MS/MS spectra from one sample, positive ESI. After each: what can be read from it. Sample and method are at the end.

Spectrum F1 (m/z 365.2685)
98.890 : 15 | 111.044 : 19 "C6H7O2+" | 179.144 : 20 "C12H19O+" | 219.183 : 24 | 219.194 : 21 | 243.100 : 19 | 305.248 : 35 "C20H33O2+ (C2H4O2 lost)" | 347.258 : 220 "C22H35O3+ (H2O lost)" | 365.269 : 999 "C22H37O4+ (precursor)"
Which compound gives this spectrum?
The ion is C22H37O4+. Confidence 0.93. RT 876 s.
Structure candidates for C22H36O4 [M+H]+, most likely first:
- 0.12 2,4-dihydroxy-6-pentadecylbenzoic acid, CCCCCCCCCCCCCCCc1cc(O)cc(O)c1C(=O)O
- 0.04 CCCC12CCCC(O1)C1(C(=O)OC)CCCCCCCCCC2C1=O
- 0.84 something else

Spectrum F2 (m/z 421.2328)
94.095 : 11 | 97.089 : 13 | 146.982 : 244 "C2H5NaO4P+" | 182.046 : 11 | 203.044 : 64 "C6H13NaO4P+" | 216.829 : 28 | 221.055 : 88 "C6H15NaO5P+" | 300.291 : 13 | 321.144 : 338 "C12H27NaO6P+" | 331.135 : 14 | 334.921 : 12 | 421.233 : 999 "C18H39NaO7P+ (precursor)"
Identity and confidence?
Ion C18H39NaO7P+, likely [M+Na]+ of C18H39O7P; structure open. Class: Organic phosphoric acids and derivatives. Confidence 0.99. RT 875 s.
Structure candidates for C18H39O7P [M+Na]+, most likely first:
- 0.17 Tri(butoxyethyl)phosphate, CCCCOCCOP(=O)(OCCOCCCC)OCCOCCCC
- 0.83 something else

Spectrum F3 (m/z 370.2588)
129.066 : 98 | 130.050 : 237 | 131.053 : 90 | 147.076 : 77 | 149.096 : 223 "C10H13O+" | 191.106 : 90 "C12H15O2+" | 201.163 : 132 | 215.143 : 76 | 229.159 : 470 | 231.174 : 70 | 247.170 : 416 | 257.154 : 258 "C17H21O2+" | 265.179 : 86 | 275.164 : 999 "C17H23O3+ (C3H13NO2 lost)" | 293.175 : 796 "C17H25O4+ (C3H11NO lost)" | 307.227 : 110 "C19H31O3+ (CH5NO2 lost)" | 311.185 : 942 "C17H27O5+ (C3H9N lost)" | 353.231 : 265
Which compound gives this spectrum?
The ion is C20H36NO5+. Confidence 0.96. RT 870 s.

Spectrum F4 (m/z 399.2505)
55.055 : 167 "C4H7+" | 57.071 : 548 "C4H9+ (*CCCC)" | 59.050 : 51 "C3H7O+" | 71.086 : 50 "C5H11+" | 83.086 : 292 "C6H11+" | 98.985 : 108 "H4O4P+" | 101.097 : 413 "C6H13O+ (*CCOCCCC)" | 130.050 : 60 | 143.010 : 154 "C2H8O5P+" | 149.045 : 224 | 167.055 : 321 | 169.035 : 41 | 199.073 : 999 "C6H16O5P+" | 299.162 : 500 "C12H28O6P+ (*OP(=O)(OCCOCCCC)OCCOCCCC)" | 325.962 : 35 | 399.249 : 120 "C18H40O7P+ (precursor)"
Identity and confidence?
Best structure, with high confidence: Tri(butoxyethyl)phosphate, CCCCOCCOP(=O)(OCCOCCCC)OCCOCCCC (C18H39O7P, [M+H]+). Confidence 0.95. RT 875 s.
Structure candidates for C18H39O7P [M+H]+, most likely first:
- 0.95 Tri(butoxyethyl)phosphate, CCCCOCCOP(=O)(OCCOCCCC)OCCOCCCC
- 0.05 something else

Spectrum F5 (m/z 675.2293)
184.074 : 84 "C4H11FN3O4+" | 400.152 : 90 | 429.193 : 273 | 473.184 : 127 | 501.175 : 126 | 516.237 : 87 | 539.192 : 120 | 540.195 : 225 | 543.224 : 94 | 544.233 : 282 | 560.226 : 127 | 571.219 : 780 | 572.221 : 402 "C30H28F2N7O3+" | 588.222 : 999 "C32H29F3N5O3+ (CHN3O2 lost)" | 616.211 : 130 "C31H28F2N7O5+ (C2H2FN lost)" | 629.224 : 313 "C32H28F3N8O3+ (CH2O2 lost)" | 657.219 : 325 "C33H28F3N8O4+ (H2O lost)" | 675.228 : 179 "C33H30F3N8O5+ (precursor)"
Which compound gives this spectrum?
Formula only (level 4): C33H29F3N8O5, [M+H]+. RT 874 s.

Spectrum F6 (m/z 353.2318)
57.071 : 170 "C4H9+" | 107.086 : 97 "C8H11+" | 149.096 : 351 "C10H13O+" | 187.149 : 55 "C14H19+" | 191.107 : 148 "C12H15O2+" | 201.164 : 220 "C15H21+" | 215.143 : 94 | 219.101 : 87 | 229.159 : 601 | 231.174 : 72 "C16H23O+" | 233.117 : 60 | 247.169 : 443 "C16H23O2+" | 257.154 : 231 "C17H21O2+ (C3H12O3 lost)" | 265.180 : 111 "C16H25O3+ (C4H8O2 lost)" | 275.164 : 999 "C17H23O3+ (C3H10O2 lost)" | 293.175 : 597 "C17H25O4+ (C3H8O lost)" | 307.227 : 72 "C19H31O3+ (CH2O2 lost)" | 311.185 : 365 "C17H27O5+ (C3H6 lost)"
Best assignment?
The ion is C20H33O5+. Confidence 0.98. RT 870 s.

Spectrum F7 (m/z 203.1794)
81.071 : 93 "C6H9+" | 95.086 : 203 "C7H11+" | 105.070 : 185 "C8H9+ (C7H14 lost)" | 107.086 : 78 "C8H11+ (C7H12 lost)" | 109.102 : 132 "C8H13+ (C7H10 lost)" | 119.086 : 127 "C9H11+ (C6H12 lost)" | 121.102 : 109 "C9H13+ (C6H10 lost)" | 123.117 : 58 "C9H15+ (C6H8 lost)" | 130.154 : 41 | 133.101 : 123 "C10H13+ (C5H10 lost)" | 133.975 : 155 | 147.117 : 486 "C11H15+ (C4H8 lost)" | 161.133 : 118 "C12H17+ (C3H6 lost)" | 165.975 : 42 | 175.148 : 48 "C13H19+ (C2H4 lost)" | 176.860 : 38 | 179.991 : 53 | 203.180 : 999 "C15H23+ (precursor)"
What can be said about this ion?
The ion is C15H23+. Confidence 1.00. RT 874 s.

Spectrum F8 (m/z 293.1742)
57.071 : 286 "C4H9+" | 107.086 : 128 "C8H11+" | 149.096 : 254 "C10H13O+" | 159.117 : 104 "C12H15+" | 161.133 : 78 "C12H17+" | 187.112 : 86 "C13H15O+" | 189.128 : 109 "C13H17O+" | 191.107 : 172 "C12H15O2+" | 201.164 : 392 "C15H21+ (C2H4O4 lost)" | 207.138 : 110 "C13H19O2+ (C4H6O2 lost)" | 215.143 : 164 "C15H19O+ (C2H6O3 lost)" | 219.102 : 236 "C13H15O3+ (C4H10O lost)" | 229.159 : 713 "C16H21O+ (CH2O2 + H2O lost)" | 233.117 : 85 "C14H17O3+ (C3H8O lost)" | 247.169 : 790 "C16H23O2+ (CH2O2 lost)" | 257.154 : 315 "C17H21O2+ (2 H2O lost)" | 275.164 : 999 "C17H23O3+ (H2O lost)" | 293.175 : 846 "C17H25O4+ (precursor)"
Identity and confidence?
The ion is C17H25O4+. Confidence 1.00. RT 871 s.

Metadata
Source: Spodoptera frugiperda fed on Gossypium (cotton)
Acquired on: Q Exactive
Preparation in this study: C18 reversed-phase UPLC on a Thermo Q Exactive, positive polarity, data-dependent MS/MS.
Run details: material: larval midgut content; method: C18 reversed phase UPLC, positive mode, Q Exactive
Title: Massive Cotton pos gutcontent faeces
